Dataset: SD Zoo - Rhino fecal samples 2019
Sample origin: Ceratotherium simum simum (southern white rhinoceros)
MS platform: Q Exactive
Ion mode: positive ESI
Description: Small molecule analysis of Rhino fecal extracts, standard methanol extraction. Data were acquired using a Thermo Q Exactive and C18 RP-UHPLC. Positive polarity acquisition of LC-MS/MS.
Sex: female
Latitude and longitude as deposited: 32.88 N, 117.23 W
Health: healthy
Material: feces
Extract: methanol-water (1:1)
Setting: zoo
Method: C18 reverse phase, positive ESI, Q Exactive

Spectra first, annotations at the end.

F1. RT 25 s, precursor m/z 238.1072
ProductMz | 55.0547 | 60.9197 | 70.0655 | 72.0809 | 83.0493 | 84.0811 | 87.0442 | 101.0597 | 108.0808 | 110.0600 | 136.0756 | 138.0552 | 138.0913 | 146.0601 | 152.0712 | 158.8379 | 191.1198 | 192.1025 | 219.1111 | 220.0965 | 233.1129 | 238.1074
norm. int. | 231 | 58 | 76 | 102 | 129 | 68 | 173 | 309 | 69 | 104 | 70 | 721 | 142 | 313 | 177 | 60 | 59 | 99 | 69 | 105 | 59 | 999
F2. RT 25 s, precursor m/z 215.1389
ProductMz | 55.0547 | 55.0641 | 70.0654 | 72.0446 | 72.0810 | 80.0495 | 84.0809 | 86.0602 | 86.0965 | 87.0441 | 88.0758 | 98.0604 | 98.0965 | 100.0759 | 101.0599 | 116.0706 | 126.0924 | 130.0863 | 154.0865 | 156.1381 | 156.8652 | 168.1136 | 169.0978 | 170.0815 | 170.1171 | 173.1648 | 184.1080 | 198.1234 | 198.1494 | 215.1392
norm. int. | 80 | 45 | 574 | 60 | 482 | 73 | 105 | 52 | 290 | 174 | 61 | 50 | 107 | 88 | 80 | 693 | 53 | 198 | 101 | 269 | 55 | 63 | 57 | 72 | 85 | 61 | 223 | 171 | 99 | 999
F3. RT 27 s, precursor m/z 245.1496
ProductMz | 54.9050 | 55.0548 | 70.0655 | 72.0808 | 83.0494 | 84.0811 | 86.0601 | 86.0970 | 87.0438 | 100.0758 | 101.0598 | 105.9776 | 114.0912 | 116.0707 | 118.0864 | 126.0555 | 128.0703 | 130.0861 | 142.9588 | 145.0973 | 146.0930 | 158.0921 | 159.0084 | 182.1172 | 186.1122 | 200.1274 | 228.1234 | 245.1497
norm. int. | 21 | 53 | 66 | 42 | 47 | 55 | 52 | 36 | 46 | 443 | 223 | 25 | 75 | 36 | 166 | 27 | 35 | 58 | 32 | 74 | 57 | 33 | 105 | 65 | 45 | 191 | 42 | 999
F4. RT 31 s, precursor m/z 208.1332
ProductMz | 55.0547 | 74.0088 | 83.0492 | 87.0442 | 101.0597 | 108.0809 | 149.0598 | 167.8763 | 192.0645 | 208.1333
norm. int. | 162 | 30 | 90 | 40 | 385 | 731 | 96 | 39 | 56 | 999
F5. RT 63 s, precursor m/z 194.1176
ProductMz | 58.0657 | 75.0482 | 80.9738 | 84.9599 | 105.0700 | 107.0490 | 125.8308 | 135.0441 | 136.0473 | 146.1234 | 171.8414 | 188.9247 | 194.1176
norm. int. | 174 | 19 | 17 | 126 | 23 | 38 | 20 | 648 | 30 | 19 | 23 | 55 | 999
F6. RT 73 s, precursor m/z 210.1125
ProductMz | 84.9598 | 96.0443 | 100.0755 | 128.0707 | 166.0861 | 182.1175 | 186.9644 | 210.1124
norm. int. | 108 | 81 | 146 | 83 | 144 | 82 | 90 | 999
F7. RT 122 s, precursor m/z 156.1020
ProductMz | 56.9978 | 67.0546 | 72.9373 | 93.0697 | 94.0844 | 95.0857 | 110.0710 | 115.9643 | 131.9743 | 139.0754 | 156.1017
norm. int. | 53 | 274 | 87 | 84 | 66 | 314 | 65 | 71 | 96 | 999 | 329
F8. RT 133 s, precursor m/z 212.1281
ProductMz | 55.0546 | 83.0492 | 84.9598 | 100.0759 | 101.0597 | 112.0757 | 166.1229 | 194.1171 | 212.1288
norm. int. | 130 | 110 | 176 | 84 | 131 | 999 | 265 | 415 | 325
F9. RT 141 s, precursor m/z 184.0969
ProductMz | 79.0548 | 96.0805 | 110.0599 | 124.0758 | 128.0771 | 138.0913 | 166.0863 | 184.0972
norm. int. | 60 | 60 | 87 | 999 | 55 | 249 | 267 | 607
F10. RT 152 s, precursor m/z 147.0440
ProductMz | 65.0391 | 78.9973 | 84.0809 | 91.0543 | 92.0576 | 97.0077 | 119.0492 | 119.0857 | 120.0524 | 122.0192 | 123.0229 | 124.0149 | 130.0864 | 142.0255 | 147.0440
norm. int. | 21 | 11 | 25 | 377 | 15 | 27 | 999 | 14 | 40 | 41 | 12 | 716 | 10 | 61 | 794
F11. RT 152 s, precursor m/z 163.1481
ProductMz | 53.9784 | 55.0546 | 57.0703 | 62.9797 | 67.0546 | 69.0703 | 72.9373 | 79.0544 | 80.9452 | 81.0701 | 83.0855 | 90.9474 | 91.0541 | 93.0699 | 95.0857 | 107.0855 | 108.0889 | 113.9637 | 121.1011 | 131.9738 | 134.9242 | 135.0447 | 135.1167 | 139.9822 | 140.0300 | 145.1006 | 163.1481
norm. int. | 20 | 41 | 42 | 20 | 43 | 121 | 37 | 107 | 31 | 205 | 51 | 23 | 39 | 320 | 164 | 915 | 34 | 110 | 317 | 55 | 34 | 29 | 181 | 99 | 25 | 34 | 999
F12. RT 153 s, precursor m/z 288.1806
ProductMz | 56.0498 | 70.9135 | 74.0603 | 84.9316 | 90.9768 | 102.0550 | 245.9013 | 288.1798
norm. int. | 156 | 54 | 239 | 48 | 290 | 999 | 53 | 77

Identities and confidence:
F1 (238.1072): Ion C12H16NO4+, likely [M+H]+ of C12H15NO4; structure open.
Peaks:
238.1074 = precursor
220.0965 = C12H14NO3+
192.1025 = C11H14NO2+
152.0712 = C8H10NO2+
146.0601 = C9H8NO+
138.0913 = C8H12NO+
138.0552 = C7H8NO2+
136.0756 = C8H10NO+
110.0600 = C6H8NO+
108.0808 = C7H10N+
101.0597 = C5H9O2+
87.0442 = C4H7O2+
84.0811 = C5H10N+
83.0493 = C5H7O+
72.0809 = C4H10N+
70.0655 = C4H8N+
55.0547 = C4H7+
F2 (215.1389): Ion C10H19N2O3+, likely [M+H]+ of C10H18N2O3; structure open. Class: Carboxylic acids and derivatives. Confidence 0.97.
Structure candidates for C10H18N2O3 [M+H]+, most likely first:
Valylproline, CC(C)C(N)C(=O)N1CCCC1C(=O)O, p=0.16
not listed, p=0.84
Peaks:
215.1392 = precursor
170.1171 = C9H16NO2+
170.0815 = C8H12NO3+
169.0978 = C8H13N2O2+
156.1381 = C9H18NO+
154.0865 = C8H12NO2+
130.0863 = C6H12NO2+
126.0924 = C7H12NO+
116.0706 = C5H10NO2+
101.0599 = C5H9O2+
100.0759 = C5H10NO+
98.0965 = C6H12N+
98.0604 = C5H8NO+
88.0758 = C4H10NO+
87.0441 = C4H7O2+
86.0965 = C5H12N+
86.0602 = C4H8NO+
84.0809 = C5H10N+
80.0495 = C5H6N+
72.0810 = C4H10N+
72.0446 = C3H6NO+
70.0654 = C4H8N+
55.0547 = C4H7+
F3 (245.1496): The ion is C11H21N2O4+. Class: Carboxylic acids and derivatives.
Peaks:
245.1497 = precursor
228.1234 = C11H18NO4+
200.1274 = C10H18NO3+
186.1122 = C9H16NO3+
182.1172 = C10H16NO2+
145.0973 = C6H13N2O2+
130.0861 = C6H12NO2+
128.0703 = C6H10NO2+
126.0555 = C6H8NO2+
118.0864 = C5H12NO2+
116.0707 = C5H10NO2+
114.0912 = C6H12NO+
101.0598 = C5H9O2+
100.0758 = C5H10NO+
87.0438 = C4H7O2+
86.0970 = C5H12N+
86.0601 = C4H8NO+
84.0811 = C5H10N+
83.0494 = C5H7O+
72.0808 = C4H10N+
70.0655 = C4H8N+
55.0548 = C4H7+
F4 (208.1332): The ion is C12H18NO2+.
Peaks:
208.1333 = precursor
149.0598 = C9H9O2+
108.0809 = C7H10N+
101.0597 = C5H9O2+
87.0442 = C4H7O2+
83.0492 = C5H7O+
55.0547 = C4H7+
F5 (194.1176): The ion is C11H16NO2+.
Structure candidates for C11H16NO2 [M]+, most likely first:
(4-carboxyphenyl)methyl-trimethylazanium, C[N+](C)(C)Cc1ccc(C(=O)O)cc1, p=0.32
(3-carboxyphenyl)methyl-trimethylazanium, C[N+](C)(C)Cc1cccc(C(=O)O)c1, p=0.05
not listed, p=0.63
Peaks:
194.1176 = precursor
135.0441 = C8H7O2+
107.0490 = C7H7O+
58.0657 = C3H8N+
F6 (210.1125): The ion is C11H16NO3+. Confidence 0.99.
Peaks:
210.1124 = precursor
182.1175 = C10H16NO2+
166.0861 = C9H12NO2+
128.0707 = C6H10NO2+
100.0755 = C5H10NO+
96.0443 = C5H6NO+
F7 (156.1020): The ion is C8H14NO2+.
Peaks:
156.1017 = precursor
139.0754 = C8H11O2+
95.0857 = C7H11+
93.0697 = C7H9+
67.0546 = C5H7+
56.9978 = C2HO2+
F8 (212.1281): The ion is C11H18NO3+. Confidence 1.00.
Peaks:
212.1288 = precursor
194.1171 = C11H16NO2+
166.1229 = C10H16NO+
112.0757 = C6H10NO+
101.0597 = C5H9O2+
100.0759 = C5H10NO+
83.0492 = C5H7O+
55.0546 = C4H7+
F9 (184.0969): Ion C9H14NO3+, likely [M+H]+ of C9H13NO3; structure open. Confidence 0.90.
Structure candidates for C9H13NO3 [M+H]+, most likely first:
CC1(C)OC(=O)C2C(=O)NCCC21, p=0.07
O=C(O)CC12CCCN1C(=O)CC2 (in silico), p=0.04
not listed, p=0.89
Peaks:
184.0972 = precursor
166.0863 = C9H12NO2+
138.0913 = C8H12NO+
124.0758 = C7H10NO+
110.0599 = C6H8NO+
96.0805 = C6H10N+
79.0548 = C6H7+
F10 (147.0440): The ion is C9H7O2+. Confidence 0.98.
Peaks:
147.0440 = precursor
119.0492 = C8H7O+
91.0543 = C7H7+
F11 (163.1481): The ion is C12H19+.
Peaks:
163.1481 = precursor
135.1167 = C10H15+
121.1011 = C9H13+
107.0855 = C8H11+
95.0857 = C7H11+
93.0699 = C7H9+
91.0541 = C7H7+
83.0855 = C6H11+
81.0701 = C6H9+
79.0544 = C6H7+
69.0703 = C5H9+
67.0546 = C5H7+
57.0703 = C4H9+
55.0546 = C4H7+
F12 (288.1806): Ion C14H26NO5+, likely [M+H]+ of C14H25NO5; structure open. Class: Carboxylic acids and derivatives. Confidence 0.97.
Peaks:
288.1798 = precursor
102.0550 = C4H8NO2+
74.0603 = C3H8NO+
56.0498 = C3H6N+
